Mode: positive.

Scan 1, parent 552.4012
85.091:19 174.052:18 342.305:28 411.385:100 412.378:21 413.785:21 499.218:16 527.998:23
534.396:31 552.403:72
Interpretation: Fragments are those of a lysophosphatidylethanolamine. Mass fits LPE 23:0, C28H58NO7P, as [M+H]+. Observed at 644 s.
Peak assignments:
411.385: C26H51O3+
412.378: C25H50NO3+
552.403: C28H59NO7P+ precursor

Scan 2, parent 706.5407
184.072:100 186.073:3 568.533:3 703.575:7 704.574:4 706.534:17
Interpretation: Likely formula C38H76NO8P ([M+H]+, ion C38H77NO8P+). Observed at 650 s.
Peak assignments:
184.072: C5H15NO4P+
706.534: C38H77NO8P+ precursor

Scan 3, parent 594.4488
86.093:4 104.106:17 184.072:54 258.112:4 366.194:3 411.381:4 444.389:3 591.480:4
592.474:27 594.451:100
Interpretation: [M+H]+ of LPC 23:0, C31H64NO7P (rule-based lipid annotation). Observed at 654 s.
Peak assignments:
104.106: C5H14NO+
411.381: C26H51O3+
594.451: C31H65NO7P+ precursor

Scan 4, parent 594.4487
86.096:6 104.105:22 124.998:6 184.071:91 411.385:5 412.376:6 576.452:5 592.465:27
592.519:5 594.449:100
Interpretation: Fragments are those of a lysophosphatidylcholine. Mass fits LPC 23:0, C31H64NO7P, as [M+H]+. Branching and the place of the chain on the backbone are not determined. Observed at 655 s.
Peak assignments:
86.096: C5H12N+
104.105: C5H14NO+
124.998: C2H6O4P+
184.071: C5H15NO4P+
412.376: C25H50NO3+
594.449: C31H65NO7P+ precursor

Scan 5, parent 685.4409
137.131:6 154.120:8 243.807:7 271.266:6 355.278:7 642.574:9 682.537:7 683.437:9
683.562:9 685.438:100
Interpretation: Unknown. Observed at 657 s.

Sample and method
Organism or sample type: Mus musculus
Mass spectrometer: maXis
Strain: C57Bl/6
Time: 6 months
Method: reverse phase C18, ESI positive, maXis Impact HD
Antibiotics: none
Material: feces
Treatment: normal chow diet
Extract: ethanol-water (9:1)
Genotype: wild type
Project: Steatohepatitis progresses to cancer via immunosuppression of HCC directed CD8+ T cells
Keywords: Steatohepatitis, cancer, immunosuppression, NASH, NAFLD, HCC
